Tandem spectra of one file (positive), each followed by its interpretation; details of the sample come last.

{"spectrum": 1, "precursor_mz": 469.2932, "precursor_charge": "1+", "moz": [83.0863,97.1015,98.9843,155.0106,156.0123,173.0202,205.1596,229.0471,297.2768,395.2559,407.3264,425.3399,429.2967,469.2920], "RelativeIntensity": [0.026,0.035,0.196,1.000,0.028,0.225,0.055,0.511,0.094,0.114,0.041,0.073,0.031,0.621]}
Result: Lipid LPG O-16:1 (C22H45O8P, [M+H]+); chains and positions are not fixed. Confidence 0.93. tR 471 s.
Peak assignments: 98.9843 = H4O4P+; 155.0106 = C3H8O5P+; 173.0202 = C3H10O6P+; 205.1596 = C14H21O+; 229.0471 = C6H14O7P+; 395.2559 = C19H40O6P+; 469.2920 = C22H46O8P+ (precursor)

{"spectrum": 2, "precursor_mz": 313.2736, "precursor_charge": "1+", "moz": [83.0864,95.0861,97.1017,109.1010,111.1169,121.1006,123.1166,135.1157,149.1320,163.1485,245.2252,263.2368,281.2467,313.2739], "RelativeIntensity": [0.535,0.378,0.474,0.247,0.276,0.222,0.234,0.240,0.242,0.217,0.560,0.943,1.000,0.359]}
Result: Composition C19H37O3+; not identified further. Confidence 1.00. tR 530 s.
Peak assignments: 83.0864 = C6H11+; 95.0861 = C7H11+; 97.1017 = C7H13+; 109.1010 = C8H13+; 111.1169 = C8H15+; 121.1006 = C9H13+; 123.1166 = C9H15+; 149.1320 = C11H17+; 163.1485 = C12H19+; 263.2368 = C18H31O+; 281.2467 = C18H33O2+; 313.2739 = C19H37O3+ (precursor)

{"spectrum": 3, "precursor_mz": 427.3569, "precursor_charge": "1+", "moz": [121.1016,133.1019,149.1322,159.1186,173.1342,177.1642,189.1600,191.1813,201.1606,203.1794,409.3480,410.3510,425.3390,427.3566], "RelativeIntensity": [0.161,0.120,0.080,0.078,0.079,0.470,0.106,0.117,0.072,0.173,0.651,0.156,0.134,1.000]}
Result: Composition C29H47O2+; not identified further. Confidence 1.00. tR 518 s.
Peak assignments: 121.1016 = C9H13+; 133.1019 = C10H13+; 149.1322 = C11H17+; 177.1642 = C13H21+; 203.1794 = C15H23+; 409.3480 = C29H45O+; 427.3566 = C29H47O2+ (precursor)

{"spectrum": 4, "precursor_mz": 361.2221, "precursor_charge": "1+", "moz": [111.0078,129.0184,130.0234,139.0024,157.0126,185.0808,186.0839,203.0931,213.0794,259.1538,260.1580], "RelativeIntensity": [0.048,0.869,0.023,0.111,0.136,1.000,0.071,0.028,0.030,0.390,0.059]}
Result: [M+H]+ of Tributyl citrate (C18H32O7); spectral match. CCCCOC(=O)CC(O)(CC(=O)OCCCC)C(=O)OCCCC. Belongs to Carboxylic acids and derivatives. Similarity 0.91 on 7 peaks. tR 472 s.
Peak assignments: 111.0078 = C5H3O3+; 129.0184 = C5H5O4+; 157.0126 = C6H5O5+; 185.0808 = C9H13O4+; 259.1538 = C13H23O5+

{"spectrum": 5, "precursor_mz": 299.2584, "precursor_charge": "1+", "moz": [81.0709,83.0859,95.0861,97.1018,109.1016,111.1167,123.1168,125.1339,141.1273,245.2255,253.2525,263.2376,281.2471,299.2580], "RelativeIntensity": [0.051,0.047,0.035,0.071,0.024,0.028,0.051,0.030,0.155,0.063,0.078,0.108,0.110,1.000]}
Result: Composition C18H35O3+; not identified further. Likely class: Fatty Acyls. Confidence 1.00. tR 507 s.
Peak assignments: 83.0859 = C6H11+; 95.0861 = C7H11+; 97.1018 = C7H13+; 109.1016 = C8H13+; 111.1167 = C8H15+; 123.1168 = C9H15+; 141.1273 = C9H17O+; 253.2525 = C17H33O+; 263.2376 = C18H31O+; 281.2471 = C18H33O2+; 299.2580 = C18H35O3+ (precursor)

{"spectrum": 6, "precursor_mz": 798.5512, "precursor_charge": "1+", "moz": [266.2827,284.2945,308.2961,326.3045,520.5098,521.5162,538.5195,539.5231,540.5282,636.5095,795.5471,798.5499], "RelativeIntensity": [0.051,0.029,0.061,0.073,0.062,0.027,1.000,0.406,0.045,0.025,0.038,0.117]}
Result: Ion C40H81NO12P+, likely [M+H]+ of C40H80NO12P; structure open. Likely class: Sphingolipids. Confidence 0.95. tR 528 s.
Peak assignments: 308.2961 = C20H38NO+; 326.3045 = C20H40NO2+; 520.5098 = C34H66NO2+; 538.5195 = C34H68NO3+; 798.5499 = C40H81NO12P+ (precursor)

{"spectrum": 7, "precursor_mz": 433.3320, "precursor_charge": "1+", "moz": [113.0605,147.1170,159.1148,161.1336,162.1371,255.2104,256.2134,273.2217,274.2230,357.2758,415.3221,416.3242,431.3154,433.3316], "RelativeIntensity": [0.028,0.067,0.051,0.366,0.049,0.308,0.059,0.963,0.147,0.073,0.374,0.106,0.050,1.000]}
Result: Ion C27H45O4+, likely [M+H]+ of C27H44O4; structure open. Confidence 0.96. tR 461 s.
Peak assignments: 147.1170 = C11H15+; 255.2104 = C19H27+; 273.2217 = C19H29O+; 415.3221 = C27H43O3+; 433.3316 = C27H45O4+ (precursor)

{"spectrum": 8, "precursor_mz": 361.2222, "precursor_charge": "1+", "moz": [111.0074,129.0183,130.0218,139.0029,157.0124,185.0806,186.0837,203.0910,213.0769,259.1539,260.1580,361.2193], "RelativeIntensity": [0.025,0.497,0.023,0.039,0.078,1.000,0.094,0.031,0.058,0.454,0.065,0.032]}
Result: C18H32O7, seen as [M+H]+. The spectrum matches Tributyl citrate, CCCCOC(=O)CC(O)(CC(=O)OCCCC)C(=O)OCCCC (MSI level 2). Belongs to Carboxylic acids and derivatives. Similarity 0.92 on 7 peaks. tR 473 s.
Peak assignments: 111.0074 = C5H3O3+; 129.0183 = C5H5O4+; 157.0124 = C6H5O5+; 185.0806 = C9H13O4+; 259.1539 = C13H23O5+; 361.2193 = C18H33O7+ (precursor)

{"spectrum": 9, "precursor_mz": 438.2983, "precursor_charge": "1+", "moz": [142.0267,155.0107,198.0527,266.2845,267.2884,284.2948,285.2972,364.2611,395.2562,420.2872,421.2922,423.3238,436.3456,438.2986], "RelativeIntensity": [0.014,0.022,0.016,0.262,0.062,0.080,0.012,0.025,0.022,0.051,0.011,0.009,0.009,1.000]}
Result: Tentative: LPE O-16:1 (C21H44NO6P, [M+H]+). Compound class: ether lysophosphatidylethanolamine. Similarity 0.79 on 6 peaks. tR 448 s.
Peak assignments: 142.0267 = C2H9NO4P+; 155.0107 = C3H8O5P+; 198.0527 = C5H13NO5P+; 266.2845 = C18H36N+; 284.2948 = C18H38NO+; 364.2611 = C18H39NO4P+; 420.2872 = C21H43NO5P+; 438.2986 = C21H45NO6P+ (precursor)

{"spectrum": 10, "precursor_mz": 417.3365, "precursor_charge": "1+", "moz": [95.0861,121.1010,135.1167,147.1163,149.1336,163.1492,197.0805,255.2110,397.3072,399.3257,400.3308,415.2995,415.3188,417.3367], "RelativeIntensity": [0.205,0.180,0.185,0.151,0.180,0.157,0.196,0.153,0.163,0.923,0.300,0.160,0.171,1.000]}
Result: Composition C27H45O3+; not identified further. Likely class: Steroids and steroid derivatives. Confidence 1.00. tR 462 s.
Peak assignments: 95.0861 = C7H11+; 121.1010 = C9H13+; 135.1167 = C10H15+; 147.1163 = C11H15+; 163.1492 = C12H19+; 255.2110 = C19H27+; 399.3257 = C27H43O2+; 417.3367 = C27H45O3+ (precursor)
Structure candidates for C27H44O3 [M+H]+, most likely first: Calcitriol, C=C1C(=CC=C2CCCC3(C)C2CCC3C(C)CCCC(C)(C)O)CC(O)CC1O (0.25); Secalciferol, C=C1CCC(O)CC1=CC=C1CCCC2(C)C1CCC2C(C)CCC(O)C(C)(C)O (0.11); 3-hydroxy-5-cholestenoic acid, CC(CCCC(C)C1CCC2C3CC=C4CC(O)CCC4(C)C3CCC12C)C(=O)O (0.09); none of these (0.55)

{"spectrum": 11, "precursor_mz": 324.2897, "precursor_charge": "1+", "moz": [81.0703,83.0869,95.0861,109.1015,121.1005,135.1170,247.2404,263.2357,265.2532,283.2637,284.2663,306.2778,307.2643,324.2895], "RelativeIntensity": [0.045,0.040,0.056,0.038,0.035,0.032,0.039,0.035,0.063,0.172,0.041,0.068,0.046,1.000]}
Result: Composition C20H38NO2+; not identified further. Confidence 1.00. tR 491 s.
Peak assignments: 81.0703 = C6H9+; 95.0861 = C7H11+; 109.1015 = C8H13+; 121.1005 = C9H13+; 135.1170 = C10H15+; 265.2532 = C18H33O+; 283.2637 = C18H35O2+; 307.2643 = C20H35O2+; 324.2895 = C20H38NO2+ (precursor)

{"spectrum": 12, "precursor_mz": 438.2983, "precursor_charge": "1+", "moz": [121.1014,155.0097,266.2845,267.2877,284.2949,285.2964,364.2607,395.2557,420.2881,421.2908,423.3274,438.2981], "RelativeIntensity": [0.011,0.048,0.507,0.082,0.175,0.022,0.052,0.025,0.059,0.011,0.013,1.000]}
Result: Level 3: C21H44NO6P | [M+H]+ | LPE O-16:1 or isomer. Double-bond position and branching are not determined. Belongs to ether lysophosphatidylethanolamine. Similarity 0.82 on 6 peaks. tR 447 s.
Peak assignments: 155.0097 = C3H8O5P+; 266.2845 = C18H36N+; 284.2949 = C18H38NO+; 364.2607 = C18H39NO4P+; 420.2881 = C21H43NO5P+; 438.2981 = C21H45NO6P+ (precursor)

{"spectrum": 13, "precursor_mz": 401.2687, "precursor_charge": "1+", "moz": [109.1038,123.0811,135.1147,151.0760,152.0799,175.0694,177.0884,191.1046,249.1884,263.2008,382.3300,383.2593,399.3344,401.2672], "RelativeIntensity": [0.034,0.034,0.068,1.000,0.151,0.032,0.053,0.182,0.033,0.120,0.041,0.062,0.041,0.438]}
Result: Ion C25H37O4+, likely [M+H]+ of C25H36O4; structure open. Likely class: Prenol lipids. Confidence 0.96. tR 482 s.
Peak assignments: 151.0760 = C9H11O2+; 263.2008 = C17H27O2+; 383.2593 = C25H35O3+; 401.2672 = C25H37O4+ (precursor)
Structure candidates for C25H36O4 [M+H]+, most likely first: 11'-carboxy-gamma-tocotrienol, CC(=CCCC1(C)CCc2cc(O)c(C)c(C)c2O1)CCC=C(C)CCC(=O)O (0.38); none of these (0.62)

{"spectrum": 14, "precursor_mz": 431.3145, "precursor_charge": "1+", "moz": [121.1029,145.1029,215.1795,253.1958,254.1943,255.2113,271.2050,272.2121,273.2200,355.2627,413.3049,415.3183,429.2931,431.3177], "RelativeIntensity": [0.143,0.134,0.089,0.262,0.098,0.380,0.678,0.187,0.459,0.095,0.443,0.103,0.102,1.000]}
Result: Composition C27H43O4+; not identified further. Confidence 0.94. tR 447 s.
Peak assignments: 215.1795 = C16H23+; 253.1958 = C19H25+; 255.2113 = C19H27+; 271.2050 = C19H27O+; 355.2627 = C24H35O2+; 413.3049 = C27H41O3+; 431.3177 = C27H43O4+ (precursor)

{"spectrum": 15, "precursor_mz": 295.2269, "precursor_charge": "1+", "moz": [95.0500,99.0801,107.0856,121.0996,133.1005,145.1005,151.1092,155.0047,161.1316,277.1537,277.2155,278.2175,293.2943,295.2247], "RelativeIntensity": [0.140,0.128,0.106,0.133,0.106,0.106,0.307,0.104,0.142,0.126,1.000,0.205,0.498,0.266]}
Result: Composition C18H31O3+; not identified further. Confidence 1.00. tR 455 s.
Peak assignments: 95.0500 = C6H7O+; 99.0801 = C6H11O+; 107.0856 = C8H11+; 133.1005 = C10H13+; 145.1005 = C11H13+; 161.1316 = C12H17+; 277.2155 = C18H29O2+; 295.2247 = C18H31O3+ (precursor)

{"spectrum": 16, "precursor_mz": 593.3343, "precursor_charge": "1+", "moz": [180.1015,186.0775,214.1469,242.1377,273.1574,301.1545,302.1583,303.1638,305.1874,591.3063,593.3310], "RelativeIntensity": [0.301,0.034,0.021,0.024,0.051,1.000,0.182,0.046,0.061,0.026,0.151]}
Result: Composition C33H45N4O6+; not identified further. Likely class: Tetrapyrroles and derivatives. Confidence 1.00. tR 451 s.
Peak assignments: 180.1015 = C10H14NO2+; 301.1545 = C17H21N2O3+; 593.3310 = C33H45N4O6+ (precursor)

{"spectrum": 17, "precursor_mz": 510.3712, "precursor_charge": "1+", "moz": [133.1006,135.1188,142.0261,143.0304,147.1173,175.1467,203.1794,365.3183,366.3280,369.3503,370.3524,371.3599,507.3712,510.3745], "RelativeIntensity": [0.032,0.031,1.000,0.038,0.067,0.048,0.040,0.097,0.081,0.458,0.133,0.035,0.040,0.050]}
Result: [M+H]+ of C29H52NO4P; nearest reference CC(C)CCCC(C)C1CCC2C3CC=C4CC(OP(=O)(O)OCCN)CCC4(C)C3CCC12C, or a close isomer. tR 544 s.
Peak assignments: 133.1006 = C10H13+; 142.0261 = C2H9NO4P+; 147.1173 = C11H15+; 203.1794 = C15H23+; 369.3503 = C27H45+; 510.3745 = C29H53NO4P+ (precursor)

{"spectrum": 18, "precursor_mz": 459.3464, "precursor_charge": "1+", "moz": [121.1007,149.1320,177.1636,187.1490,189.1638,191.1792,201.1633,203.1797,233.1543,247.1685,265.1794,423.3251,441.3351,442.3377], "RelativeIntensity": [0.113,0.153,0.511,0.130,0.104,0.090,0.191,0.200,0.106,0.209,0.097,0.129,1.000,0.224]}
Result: Composition C29H47O4+; not identified further. Confidence 1.00. tR 457 s.
Peak assignments: 121.1007 = C9H13+; 149.1320 = C11H17+; 177.1636 = C13H21+; 187.1490 = C14H19+; 189.1638 = C14H21+; 191.1792 = C14H23+; 201.1633 = C15H21+; 203.1797 = C15H23+; 233.1543 = C15H21O2+; 247.1685 = C16H23O2+; 265.1794 = C16H25O3+; 423.3251 = C29H43O2+; 441.3351 = C29H45O3+

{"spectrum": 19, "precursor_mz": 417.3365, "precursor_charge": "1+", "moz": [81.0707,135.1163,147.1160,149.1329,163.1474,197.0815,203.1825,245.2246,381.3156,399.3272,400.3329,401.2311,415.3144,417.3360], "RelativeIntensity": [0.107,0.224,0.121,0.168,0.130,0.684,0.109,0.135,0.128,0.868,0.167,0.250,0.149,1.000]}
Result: Composition C27H45O3+; not identified further. Likely class: Steroids and steroid derivatives. Confidence 1.00. tR 463 s.
Peak assignments: 81.0707 = C6H9+; 135.1163 = C10H15+; 147.1160 = C11H15+; 149.1329 = C11H17+; 163.1474 = C12H19+; 381.3156 = C27H41O+; 399.3272 = C27H43O2+; 417.3360 = C27H45O3+ (precursor)
Structure candidates for C27H44O3 [M+H]+, most likely first: Calcitriol, C=C1C(=CC=C2CCCC3(C)C2CCC3C(C)CCCC(C)(C)O)CC(O)CC1O (0.30); Secalciferol, C=C1CCC(O)CC1=CC=C1CCCC2(C)C1CCC2C(C)CCC(O)C(C)(C)O (0.21); 3-hydroxy-5-cholestenoic acid, CC(CCCC(C)C1CCC2C3CC=C4CC(O)CCC4(C)C3CCC12C)C(=O)O (0.13); Tacalcitol, C=C1C(=CC=C2CCCC3(C)C2CCC3C(C)CCC(O)C(C)C)CC(O)CC1O (0.07); none of these (0.29)

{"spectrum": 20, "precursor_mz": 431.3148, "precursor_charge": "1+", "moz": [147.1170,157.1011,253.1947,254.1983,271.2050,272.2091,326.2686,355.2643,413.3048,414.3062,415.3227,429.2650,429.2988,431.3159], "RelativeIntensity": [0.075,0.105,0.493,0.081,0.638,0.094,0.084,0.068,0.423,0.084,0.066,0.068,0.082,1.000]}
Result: Ion C27H43O4+, likely [M+H]+ of C27H42O4; structure open. Likely class: Steroids and steroid derivatives. Confidence 0.95. tR 443 s.
Peak assignments: 147.1170 = C11H15+; 157.1011 = C12H13+; 253.1947 = C19H25+; 271.2050 = C19H27O+; 355.2643 = C24H35O2+; 413.3048 = C27H41O3+; 431.3159 = C27H43O4+ (precursor)

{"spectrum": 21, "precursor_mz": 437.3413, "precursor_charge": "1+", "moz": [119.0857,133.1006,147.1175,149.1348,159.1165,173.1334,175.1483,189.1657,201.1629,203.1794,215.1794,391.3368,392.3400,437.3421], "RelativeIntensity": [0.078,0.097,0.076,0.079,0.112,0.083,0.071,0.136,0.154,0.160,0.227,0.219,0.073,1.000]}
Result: Composition C30H45O2+; not identified further. Likely class: Prenol lipids. Confidence 1.00. tR 438 s.
Peak assignments: 119.0857 = C9H11+; 133.1006 = C10H13+; 147.1175 = C11H15+; 159.1165 = C12H15+; 173.1334 = C13H17+; 175.1483 = C13H19+; 201.1629 = C15H21+; 203.1794 = C15H23+; 215.1794 = C16H23+; 391.3368 = C29H43+

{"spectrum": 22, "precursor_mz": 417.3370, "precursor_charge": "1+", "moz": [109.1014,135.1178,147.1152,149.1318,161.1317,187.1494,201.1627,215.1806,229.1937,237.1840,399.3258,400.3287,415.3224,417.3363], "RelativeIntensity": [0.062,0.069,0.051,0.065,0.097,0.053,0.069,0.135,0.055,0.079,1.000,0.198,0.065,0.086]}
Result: Composition C27H45O3+; not identified further. Likely class: Steroids and steroid derivatives. Confidence 1.00. tR 475 s.
Peak assignments: 109.1014 = C8H13+; 135.1178 = C10H15+; 149.1318 = C11H17+; 161.1317 = C12H17+; 237.1840 = C15H25O2+; 399.3258 = C27H43O2+; 417.3363 = C27H45O3+ (precursor)
Structure candidates, most likely first: 3beta,7beta-Dihydroxy-5beta-cholestan-26-oic acid, CC(CCCC(C)C1CCC2C3C(O)CC4CC(O)CCC4(C)C3CCC12C)C(=O)O as [M+H-H2O]+ (0.15); 3beta,12alpha-Dihydroxy-5beta-cholestan-26-oic acid, CC(CCCC(C)C1CCC2C3CCC4CC(O)CCC4(C)C3CC(O)C12C)C(=O)O as [M+H-H2O]+ (0.05); 3-hydroxy-5-cholestenoic acid, CC(CCCC(C)C1CCC2C3CC=C4CC(O)CCC4(C)C3CCC12C)C(=O)O as [M+H]+ (0.04); none of these (0.76)

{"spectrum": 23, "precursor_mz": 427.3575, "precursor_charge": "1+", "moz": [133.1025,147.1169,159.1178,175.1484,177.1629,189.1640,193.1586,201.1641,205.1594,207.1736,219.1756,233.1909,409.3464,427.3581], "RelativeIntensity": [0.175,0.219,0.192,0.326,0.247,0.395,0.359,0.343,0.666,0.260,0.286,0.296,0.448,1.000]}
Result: Composition C29H47O2+; not identified further. Likely class: Prenol lipids. Confidence 1.00. tR 437 s.
Peak assignments: 147.1169 = C11H15+; 159.1178 = C12H15+; 175.1484 = C13H19+; 177.1629 = C13H21+; 189.1640 = C14H21+; 193.1586 = C13H21O+; 201.1641 = C15H21+; 205.1594 = C14H21O+; 207.1736 = C14H23O+; 233.1909 = C16H25O+; 409.3464 = C29H45O+; 427.3581 = C29H47O2+ (precursor)

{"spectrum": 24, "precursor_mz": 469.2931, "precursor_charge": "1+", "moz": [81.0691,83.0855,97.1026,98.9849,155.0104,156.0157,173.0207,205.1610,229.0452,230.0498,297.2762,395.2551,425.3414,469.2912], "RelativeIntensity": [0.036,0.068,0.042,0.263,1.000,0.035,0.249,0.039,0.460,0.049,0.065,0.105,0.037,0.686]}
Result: Lipid LPG O-16:1 (C22H45O8P, [M+H]+); chains and positions are not fixed. Confidence 0.91. tR 473 s.
Peak assignments: 83.0855 = C6H11+; 98.9849 = H4O4P+; 155.0104 = C3H8O5P+; 173.0207 = C3H10O6P+; 395.2551 = C19H40O6P+; 469.2912 = C22H46O8P+ (precursor)

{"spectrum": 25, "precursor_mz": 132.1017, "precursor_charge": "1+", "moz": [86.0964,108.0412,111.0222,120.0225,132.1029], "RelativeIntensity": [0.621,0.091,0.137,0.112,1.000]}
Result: Ion C6H14NO2+, likely [M+H]+ of C6H13NO2; structure open. Likely class: Carboxylic acids and derivatives. Confidence 0.97. tR 549 s.
Peak assignments: 86.0964 = C5H12N+; 132.1029 = C6H14NO2+ (precursor)
Structure candidates for C6H13NO2 [M+H]+, most likely first: Isoleucine, CCC(C)C(N)C(=O)O (0.30); Leucine, CC(C)CC(N)C(=O)O (0.04); none of these (0.66)

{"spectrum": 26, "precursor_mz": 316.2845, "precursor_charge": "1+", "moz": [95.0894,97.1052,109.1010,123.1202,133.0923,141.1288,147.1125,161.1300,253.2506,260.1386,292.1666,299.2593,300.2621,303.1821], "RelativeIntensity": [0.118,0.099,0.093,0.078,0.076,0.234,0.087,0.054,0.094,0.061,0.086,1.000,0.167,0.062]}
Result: Composition C18H38NO3+; not identified further. Confidence 0.99. tR 510 s.
Peak assignments: 109.1010 = C8H13+; 299.2593 = C18H35O3+
Structure candidates for C18H34O3 [M+NH4]+, most likely first: FA 18:1+1O, CCCCCCCCC1OC1CCCCCCCC(=O)O (0.30); 12-Oxooctadecanoic acid, CCCCCCC(=O)CCCCCCCCCCC(=O)O (0.06); methyl 2-tetradecyloxirane-2-carboxylate, CCCCCCCCCCCCCCC1(C(=O)OC)CO1 (0.06); 10-Oxooctadecanoic acid, CCCCCCCCC(=O)CCCCCCCCC(=O)O (0.03); none of these (0.55)

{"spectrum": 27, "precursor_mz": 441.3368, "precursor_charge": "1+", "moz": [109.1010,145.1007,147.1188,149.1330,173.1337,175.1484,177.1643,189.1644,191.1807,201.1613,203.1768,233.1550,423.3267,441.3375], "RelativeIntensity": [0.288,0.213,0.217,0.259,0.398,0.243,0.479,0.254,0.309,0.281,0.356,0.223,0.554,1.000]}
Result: Composition C29H45O3+; not identified further. Confidence 1.00. tR 456 s.
Peak assignments: 109.1010 = C8H13+; 145.1007 = C11H13+; 149.1330 = C11H17+; 175.1484 = C13H19+; 177.1643 = C13H21+; 189.1644 = C14H21+; 423.3267 = C29H43O2+; 441.3375 = C29H45O3+ (precursor)

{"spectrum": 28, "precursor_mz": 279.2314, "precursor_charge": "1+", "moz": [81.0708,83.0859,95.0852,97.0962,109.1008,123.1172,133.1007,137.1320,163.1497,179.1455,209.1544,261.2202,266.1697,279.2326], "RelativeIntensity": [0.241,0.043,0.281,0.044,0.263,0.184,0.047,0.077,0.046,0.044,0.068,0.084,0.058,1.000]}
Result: Composition C18H31O2+; not identified further. Confidence 1.00. tR 535 s.
Peak assignments: 81.0708 = C6H9+; 83.0859 = C6H11+; 95.0852 = C7H11+; 109.1008 = C8H13+; 123.1172 = C9H15+; 133.1007 = C10H13+; 137.1320 = C10H17+; 209.1544 = C13H21O2+; 279.2326 = C18H31O2+ (precursor)

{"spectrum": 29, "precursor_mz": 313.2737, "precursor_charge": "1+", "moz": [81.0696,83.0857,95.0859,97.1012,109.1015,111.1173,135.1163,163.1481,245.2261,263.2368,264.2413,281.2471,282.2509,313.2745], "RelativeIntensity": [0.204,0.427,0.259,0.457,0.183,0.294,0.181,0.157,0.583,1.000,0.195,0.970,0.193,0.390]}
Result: Composition C19H37O3+; not identified further. Confidence 1.00. tR 531 s.
Peak assignments: 81.0696 = C6H9+; 83.0857 = C6H11+; 95.0859 = C7H11+; 97.1012 = C7H13+; 109.1015 = C8H13+; 111.1173 = C8H15+; 135.1163 = C10H15+; 163.1481 = C12H19+; 245.2261 = C18H29+; 263.2368 = C18H31O+; 281.2471 = C18H33O2+; 313.2745 = C19H37O3+ (precursor)

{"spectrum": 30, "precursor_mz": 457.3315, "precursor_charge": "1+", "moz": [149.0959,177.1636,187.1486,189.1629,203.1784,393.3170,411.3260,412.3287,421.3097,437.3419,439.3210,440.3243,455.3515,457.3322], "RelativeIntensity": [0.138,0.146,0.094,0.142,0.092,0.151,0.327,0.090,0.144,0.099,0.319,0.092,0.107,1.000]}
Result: Composition C29H45O4+; not identified further. Confidence 1.00. tR 436 s.
Peak assignments: 149.0959 = C10H13O+; 177.1636 = C13H21+; 187.1486 = C14H19+; 189.1629 = C14H21+; 411.3260 = C28H43O2+; 421.3097 = C29H41O2+; 439.3210 = C29H43O3+; 457.3322 = C29H45O4+ (precursor)

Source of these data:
Sample origin: Mus musculus
Mass spectrometer: Bruker impact HD (Q-TOF)
Time: embryonic day 17.5
Material: cecum
Study: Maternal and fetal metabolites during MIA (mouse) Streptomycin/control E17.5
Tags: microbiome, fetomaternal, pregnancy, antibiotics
